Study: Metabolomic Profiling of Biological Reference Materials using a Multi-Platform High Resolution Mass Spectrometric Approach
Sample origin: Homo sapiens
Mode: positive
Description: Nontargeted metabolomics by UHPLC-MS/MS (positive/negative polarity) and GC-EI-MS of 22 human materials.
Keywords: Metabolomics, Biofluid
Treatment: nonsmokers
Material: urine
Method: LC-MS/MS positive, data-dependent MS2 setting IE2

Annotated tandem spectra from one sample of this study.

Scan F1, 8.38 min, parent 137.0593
137.0596 100 precursor
119.0852 6
119.0490 25 C8H7O+ (H2O lost)
109.1011 22
109.0647 42 C7H9O+ (CO lost)
95.0854 38
95.0489 14 C6H7O+ (C2H2O lost)
93.0697 20 C7H9+ (CO2 lost)
91.0541 56 C7H7+ (CH2O2 lost)
81.0698 63 C6H9+ (C2O2 lost)
81.0334 9 C5H5O+ (C3H4O lost)
79.0542 17 C6H7+ (C2H2O2 lost)
67.0543 20 C5H7+ (C3H2O2 lost)
57.0700 4
-> Ion formula C8H9O2+; adduct and structure open.

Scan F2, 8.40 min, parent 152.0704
152.0702 100 precursor
142.0579 8
141.0544 1
134.0597 2
124.0756 2
111.0436 2
110.0599 67 C6H8NO+ (C2H2O lost)
109.0236 3
68.0576 2
67.0542 2
66.0419 1
65.0386 2
-> Ion formula C8H10NO2+; adduct and structure open.

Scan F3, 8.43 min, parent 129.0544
129.0545 24 precursor
111.0439 29 C6H7O2+ (H2O lost)
101.0596 2
88.9683 7
87.0440 4
84.0806 3
84.0443 4
83.0601 14
83.0490 34 C5H7O+ (CH2O2 lost)
69.0335 100 C4H5O+ (C2H4O2 lost)
57.0337 3
55.9346 27
55.0545 52 C4H7+ (C2H2O3 lost)
-> Ion formula C6H9O3+; adduct and structure open.

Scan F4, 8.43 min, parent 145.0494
145.0497 31 precursor
127.0388 42 C6H7O3+ (H2O lost)
122.0191 53
121.9660 33
117.0697 27
105.0696 7
99.0439 100 C5H7O2+ (CH2O2 lost)
91.0541 6
89.0383 6
85.0282 13 C4H5O2+ (C2H4O2 lost)
81.0333 8 C5H5O+ (CH2O2 + H2O lost)
71.0491 30 C4H7O+ (C2H2O3 lost)
57.0337 6 C3H5O+ (C3H4O3 lost)
53.0388 6 C4H5+ (C2H4O4 lost)
-> Ion formula C6H9O4+; adduct and structure open.

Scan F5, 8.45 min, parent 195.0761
195.0760 99 precursor
178.1225 6
177.0658 44 C9H9N2O2+ (H2O lost)
167.1179 7
153.0544 11 C8H9O3+ (CH2N2 lost)
151.0863 9 C8H11N2O+ (CO2 lost)
150.0788 6
149.0707 10 C8H9N2O+ (CH2O2 lost)
133.0760 100 C8H9N2+ (CH2O3 lost)
131.0604 6 C8H7N2+ (CH2O2 + H2O lost)
122.0837 15 C7H10N2+•
120.0442 39 C7H6NO+ (C2H5NO2 lost)
89.0596 29
70.0651 10 C4H8N+
-> Ion formula C9H11N2O3+; adduct and structure open.
